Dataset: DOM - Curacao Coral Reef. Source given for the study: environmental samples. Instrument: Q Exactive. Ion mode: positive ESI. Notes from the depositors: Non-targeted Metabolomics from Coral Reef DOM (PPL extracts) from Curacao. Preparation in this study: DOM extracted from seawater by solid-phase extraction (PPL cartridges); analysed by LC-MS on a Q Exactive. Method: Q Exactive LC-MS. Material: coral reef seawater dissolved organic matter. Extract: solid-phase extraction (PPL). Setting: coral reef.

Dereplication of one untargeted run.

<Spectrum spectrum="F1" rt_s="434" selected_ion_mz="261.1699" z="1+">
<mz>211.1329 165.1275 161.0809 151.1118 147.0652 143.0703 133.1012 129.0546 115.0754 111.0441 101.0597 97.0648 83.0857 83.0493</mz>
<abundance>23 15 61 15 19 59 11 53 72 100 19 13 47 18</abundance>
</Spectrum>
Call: C13H25O5+; most likely C13H24O5 as [M+H]+. No structure assigned. Confidence 0.98.
Structure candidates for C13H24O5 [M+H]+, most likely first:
  6-O-(6-hydroxyhexyl) 1-O-methyl hexanedioate, COC(=O)CCCCC(=O)OCCCCCCO 0.10
  none of these 0.90

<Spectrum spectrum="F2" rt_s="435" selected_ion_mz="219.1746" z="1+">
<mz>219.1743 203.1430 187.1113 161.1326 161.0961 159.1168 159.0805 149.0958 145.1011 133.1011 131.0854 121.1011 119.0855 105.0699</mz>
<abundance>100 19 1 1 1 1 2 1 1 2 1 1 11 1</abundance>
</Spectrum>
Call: Ion formula C15H23O+; adduct and structure open. Confidence 1.00.

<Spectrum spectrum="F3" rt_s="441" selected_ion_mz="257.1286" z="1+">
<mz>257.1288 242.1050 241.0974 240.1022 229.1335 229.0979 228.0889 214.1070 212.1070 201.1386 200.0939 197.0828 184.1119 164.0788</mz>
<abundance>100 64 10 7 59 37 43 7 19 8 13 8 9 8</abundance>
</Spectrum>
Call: Ion formula C15H17N2O2+; adduct and structure open. Confidence 1.00.

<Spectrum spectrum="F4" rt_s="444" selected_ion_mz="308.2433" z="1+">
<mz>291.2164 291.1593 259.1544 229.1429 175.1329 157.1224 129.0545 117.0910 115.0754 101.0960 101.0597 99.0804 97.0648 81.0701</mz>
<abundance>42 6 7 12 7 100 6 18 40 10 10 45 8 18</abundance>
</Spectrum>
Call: C15H34NO5+; most likely C15H30O5 as [M+NH4]+. No structure assigned. Confidence 0.90.

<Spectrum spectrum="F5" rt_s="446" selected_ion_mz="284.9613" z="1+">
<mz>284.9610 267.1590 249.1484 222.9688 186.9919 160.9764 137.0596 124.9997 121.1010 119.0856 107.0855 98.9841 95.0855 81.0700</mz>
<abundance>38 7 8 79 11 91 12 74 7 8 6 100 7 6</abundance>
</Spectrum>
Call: [M+H]+ of C6H12Cl3O4P: Tris(2-chloroethyl) phosphate, O=P(OCCCl)(OCCCl)OCCCl. Likely class: Organic phosphoric acids and derivatives. Confidence 0.95.
Structure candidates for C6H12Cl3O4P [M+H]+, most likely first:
  Tris(2-chloroethyl) phosphate, O=P(OCCCl)(OCCCl)OCCCl 0.95
  none of these 0.05

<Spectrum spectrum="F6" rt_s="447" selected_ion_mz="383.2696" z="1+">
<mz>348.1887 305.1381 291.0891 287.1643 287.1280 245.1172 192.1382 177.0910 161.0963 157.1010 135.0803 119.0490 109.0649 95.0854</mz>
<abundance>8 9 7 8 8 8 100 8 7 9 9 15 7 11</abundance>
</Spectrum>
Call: Ion formula C24H35N2O2+; adduct and structure open. Confidence 0.99.

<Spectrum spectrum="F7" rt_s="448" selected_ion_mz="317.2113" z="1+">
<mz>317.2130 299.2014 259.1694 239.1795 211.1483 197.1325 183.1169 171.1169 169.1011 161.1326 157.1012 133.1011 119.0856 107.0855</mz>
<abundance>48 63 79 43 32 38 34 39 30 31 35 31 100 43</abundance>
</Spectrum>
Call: Ion formula C20H29O3+; adduct and structure open. Confidence 1.00.

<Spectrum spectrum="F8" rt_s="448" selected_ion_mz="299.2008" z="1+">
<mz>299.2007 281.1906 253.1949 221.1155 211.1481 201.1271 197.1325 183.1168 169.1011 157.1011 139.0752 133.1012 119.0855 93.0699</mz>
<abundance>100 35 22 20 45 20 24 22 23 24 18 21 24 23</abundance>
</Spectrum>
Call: Ion formula C20H27O2+; adduct and structure open. Confidence 1.00.

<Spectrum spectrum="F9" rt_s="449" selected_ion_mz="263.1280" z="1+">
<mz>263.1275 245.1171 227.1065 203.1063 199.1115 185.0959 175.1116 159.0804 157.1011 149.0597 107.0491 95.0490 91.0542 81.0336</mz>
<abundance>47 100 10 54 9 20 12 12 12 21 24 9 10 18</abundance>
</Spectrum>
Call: Ion formula C15H19O4+; adduct and structure open. Confidence 1.00.

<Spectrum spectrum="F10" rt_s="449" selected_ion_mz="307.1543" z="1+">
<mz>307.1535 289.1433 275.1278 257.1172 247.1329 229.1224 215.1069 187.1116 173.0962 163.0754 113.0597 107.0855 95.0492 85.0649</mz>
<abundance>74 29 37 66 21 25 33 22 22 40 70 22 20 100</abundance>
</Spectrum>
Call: Ion formula C17H23O5+; adduct and structure open. Confidence 1.00.

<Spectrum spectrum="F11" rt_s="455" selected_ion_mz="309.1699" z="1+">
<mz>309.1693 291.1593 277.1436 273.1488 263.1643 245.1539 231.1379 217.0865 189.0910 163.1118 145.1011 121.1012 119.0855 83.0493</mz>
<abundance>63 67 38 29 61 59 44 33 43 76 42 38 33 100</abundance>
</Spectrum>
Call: Ion formula C17H25O5+; adduct and structure open. Confidence 0.99.

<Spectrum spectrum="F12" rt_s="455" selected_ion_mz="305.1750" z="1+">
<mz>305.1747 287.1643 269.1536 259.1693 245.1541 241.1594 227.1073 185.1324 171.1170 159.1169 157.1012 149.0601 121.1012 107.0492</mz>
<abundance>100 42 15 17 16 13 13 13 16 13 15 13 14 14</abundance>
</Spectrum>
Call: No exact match. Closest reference: parthenolide, C=C1C(=O)OC2C1CCC(C)=CCCC1(C)OC21 ([M+H]+ 249.1485), shifted by +56.0262 (+C3H4O). Formula C18H24O4, [M+H]+. The link is tentative.

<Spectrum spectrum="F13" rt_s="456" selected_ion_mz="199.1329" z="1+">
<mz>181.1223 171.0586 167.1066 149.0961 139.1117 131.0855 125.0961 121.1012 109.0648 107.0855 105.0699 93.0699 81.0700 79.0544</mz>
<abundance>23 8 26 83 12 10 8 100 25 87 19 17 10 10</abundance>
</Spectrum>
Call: C11H19O3+; most likely C11H18O3 as [M+H]+. No structure assigned. Confidence 0.86.

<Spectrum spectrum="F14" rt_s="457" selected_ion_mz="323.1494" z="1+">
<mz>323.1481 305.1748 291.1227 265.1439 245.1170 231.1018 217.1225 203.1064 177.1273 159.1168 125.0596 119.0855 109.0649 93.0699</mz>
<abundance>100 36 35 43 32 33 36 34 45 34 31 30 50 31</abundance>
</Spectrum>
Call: Ion formula C17H23O6+; adduct and structure open. Confidence 1.00.

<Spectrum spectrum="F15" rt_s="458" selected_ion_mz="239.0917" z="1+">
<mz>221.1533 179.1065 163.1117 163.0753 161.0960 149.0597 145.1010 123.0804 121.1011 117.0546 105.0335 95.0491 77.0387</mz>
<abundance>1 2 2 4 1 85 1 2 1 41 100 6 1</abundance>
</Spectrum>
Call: C12H15O5+; most likely C12H14O5 as [M+H]+. No structure assigned. Confidence 0.99.

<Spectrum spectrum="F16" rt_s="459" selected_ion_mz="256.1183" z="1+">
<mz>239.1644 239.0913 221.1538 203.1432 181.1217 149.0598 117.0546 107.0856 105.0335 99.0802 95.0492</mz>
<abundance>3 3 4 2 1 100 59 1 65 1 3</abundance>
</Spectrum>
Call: Ion formula C12H18NO5+; adduct and structure open. Confidence 1.00.

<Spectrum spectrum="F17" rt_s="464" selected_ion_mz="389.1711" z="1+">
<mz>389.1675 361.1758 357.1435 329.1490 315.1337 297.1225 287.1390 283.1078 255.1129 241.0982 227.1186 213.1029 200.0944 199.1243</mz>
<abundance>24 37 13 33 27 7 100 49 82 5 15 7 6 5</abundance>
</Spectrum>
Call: C20H25N2O6+; most likely C20H24N2O6 as [M+H]+. No structure assigned. Confidence 0.90.

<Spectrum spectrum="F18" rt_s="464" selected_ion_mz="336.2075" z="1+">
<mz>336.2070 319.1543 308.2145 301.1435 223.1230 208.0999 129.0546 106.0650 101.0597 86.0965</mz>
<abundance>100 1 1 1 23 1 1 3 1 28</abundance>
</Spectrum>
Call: Ion formula C21H26N3O+; adduct and structure open. Confidence 0.98.

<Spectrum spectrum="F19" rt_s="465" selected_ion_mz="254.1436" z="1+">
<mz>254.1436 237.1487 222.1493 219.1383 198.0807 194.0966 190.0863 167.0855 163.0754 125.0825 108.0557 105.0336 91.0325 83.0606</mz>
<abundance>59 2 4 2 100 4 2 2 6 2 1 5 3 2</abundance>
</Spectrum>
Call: Neutral formula C11H19N5S ([M+H]+); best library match Irgarol, SMILES CSc1nc(NC2CC2)nc(NC(C)(C)C)n1.

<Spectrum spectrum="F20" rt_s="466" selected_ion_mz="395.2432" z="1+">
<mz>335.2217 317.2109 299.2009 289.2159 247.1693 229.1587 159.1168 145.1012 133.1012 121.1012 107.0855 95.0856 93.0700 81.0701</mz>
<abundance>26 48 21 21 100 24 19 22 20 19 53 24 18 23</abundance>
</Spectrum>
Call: C22H35O6+; most likely C22H34O6 as [M+H]+. No structure assigned. Confidence 0.85.

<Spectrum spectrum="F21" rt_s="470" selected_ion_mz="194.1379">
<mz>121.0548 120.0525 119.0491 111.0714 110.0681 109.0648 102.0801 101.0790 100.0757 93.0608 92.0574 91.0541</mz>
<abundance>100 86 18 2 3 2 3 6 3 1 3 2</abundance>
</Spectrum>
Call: No confident match or formula.

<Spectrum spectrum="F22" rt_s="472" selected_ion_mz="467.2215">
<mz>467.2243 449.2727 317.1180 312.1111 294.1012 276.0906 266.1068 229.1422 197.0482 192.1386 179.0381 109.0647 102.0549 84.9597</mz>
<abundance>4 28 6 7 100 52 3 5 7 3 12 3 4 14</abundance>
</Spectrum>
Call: No annotation.

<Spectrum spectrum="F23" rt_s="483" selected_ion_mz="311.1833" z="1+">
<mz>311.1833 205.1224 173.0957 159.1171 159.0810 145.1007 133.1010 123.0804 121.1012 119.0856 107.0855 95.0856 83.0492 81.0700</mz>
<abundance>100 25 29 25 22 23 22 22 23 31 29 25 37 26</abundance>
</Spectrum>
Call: Ion formula C15H28NaO5+; adduct and structure open. This ion alone may not settle the call. Confidence 0.91.

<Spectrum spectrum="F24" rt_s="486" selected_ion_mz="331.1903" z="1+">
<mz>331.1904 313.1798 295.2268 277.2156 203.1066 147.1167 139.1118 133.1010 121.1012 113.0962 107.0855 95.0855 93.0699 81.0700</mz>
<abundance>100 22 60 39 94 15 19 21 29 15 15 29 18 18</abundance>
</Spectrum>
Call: Ion formula C20H27O4+; adduct and structure open. Confidence 0.99.

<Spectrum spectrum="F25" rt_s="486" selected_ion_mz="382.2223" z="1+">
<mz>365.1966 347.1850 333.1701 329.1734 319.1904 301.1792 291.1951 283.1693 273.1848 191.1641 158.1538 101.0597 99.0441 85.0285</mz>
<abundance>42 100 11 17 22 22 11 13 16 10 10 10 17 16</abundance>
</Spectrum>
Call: C20H32NO6+; most likely C20H28O6 as [M+NH4]+. No structure assigned. Confidence 0.95.

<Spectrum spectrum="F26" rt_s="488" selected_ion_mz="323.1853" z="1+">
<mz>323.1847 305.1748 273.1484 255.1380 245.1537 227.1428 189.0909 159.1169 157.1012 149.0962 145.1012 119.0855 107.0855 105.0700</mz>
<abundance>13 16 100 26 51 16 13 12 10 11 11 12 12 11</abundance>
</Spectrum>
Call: C18H27O5+; most likely C18H26O5 as [M+H]+. No structure assigned. Confidence 0.90.

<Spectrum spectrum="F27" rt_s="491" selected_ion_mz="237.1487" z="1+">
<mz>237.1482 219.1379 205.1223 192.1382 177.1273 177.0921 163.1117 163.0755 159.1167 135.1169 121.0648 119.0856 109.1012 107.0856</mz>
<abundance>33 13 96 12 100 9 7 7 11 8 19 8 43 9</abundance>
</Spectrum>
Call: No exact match. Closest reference: Methyl jasmonate, CCC=CCC1C(=O)CCC1CC(=O)OC ([M+H]+ 225.1485), shifted by +12.0000 (+C). Likely C14H20O3, observed as [M+H]+. The scaffold is a hypothesis.

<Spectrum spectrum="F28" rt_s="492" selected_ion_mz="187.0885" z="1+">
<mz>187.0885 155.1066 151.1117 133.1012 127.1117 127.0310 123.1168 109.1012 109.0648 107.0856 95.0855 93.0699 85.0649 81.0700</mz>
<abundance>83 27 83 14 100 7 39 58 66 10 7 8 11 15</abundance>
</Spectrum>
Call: Ion formula C10H16ClO+; adduct and structure open. Confidence 0.99.

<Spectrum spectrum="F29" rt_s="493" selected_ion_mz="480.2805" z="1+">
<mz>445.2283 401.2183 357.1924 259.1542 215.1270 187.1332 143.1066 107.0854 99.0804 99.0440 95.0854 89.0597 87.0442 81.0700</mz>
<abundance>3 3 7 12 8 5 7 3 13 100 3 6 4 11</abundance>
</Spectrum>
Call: C22H42NO10+; most likely C22H38O10 as [M+NH4]+. No structure assigned. Confidence 0.96.

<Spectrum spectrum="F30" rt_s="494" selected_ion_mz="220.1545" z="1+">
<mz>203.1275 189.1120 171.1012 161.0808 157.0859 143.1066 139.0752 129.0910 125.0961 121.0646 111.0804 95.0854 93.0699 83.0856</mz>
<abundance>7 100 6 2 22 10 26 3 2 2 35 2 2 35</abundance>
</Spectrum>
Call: C10H22NO4+; most likely C10H18O4 as [M+NH4]+. No structure assigned. Confidence 0.99.
Structure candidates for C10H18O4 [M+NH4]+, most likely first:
  Dimethyl suberate, COC(=O)CCCCCCC(=O)OC 0.43
  COC(=O)CCCCCCCC(=O)O 0.04
  Sebacic acid, O=C(O)CCCCCCCCC(=O)O 0.03
  none of these 0.50

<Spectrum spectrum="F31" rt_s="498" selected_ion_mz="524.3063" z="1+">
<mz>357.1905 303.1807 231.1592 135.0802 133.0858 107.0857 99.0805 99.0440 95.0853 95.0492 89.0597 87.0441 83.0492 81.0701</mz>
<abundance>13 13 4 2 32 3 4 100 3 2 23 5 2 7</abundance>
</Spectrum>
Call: C24H46NO11+; most likely C24H42O11 as [M+NH4]+. No structure assigned. Confidence 0.96.

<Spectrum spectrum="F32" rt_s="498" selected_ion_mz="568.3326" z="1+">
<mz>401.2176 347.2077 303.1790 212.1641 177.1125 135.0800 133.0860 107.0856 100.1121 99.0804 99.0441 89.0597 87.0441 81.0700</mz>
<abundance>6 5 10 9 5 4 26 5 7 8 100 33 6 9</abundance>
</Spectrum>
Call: C26H50NO12+; most likely C26H46O12 as [M+NH4]+. No structure assigned. Confidence 0.93.

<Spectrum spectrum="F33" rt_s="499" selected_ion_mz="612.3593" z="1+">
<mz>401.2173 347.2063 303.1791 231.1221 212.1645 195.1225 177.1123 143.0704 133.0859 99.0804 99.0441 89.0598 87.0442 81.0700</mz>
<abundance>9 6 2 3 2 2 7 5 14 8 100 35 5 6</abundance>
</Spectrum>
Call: C28H54NO13+; most likely C28H50O13 as [M+NH4]+. No structure assigned. Confidence 0.97.
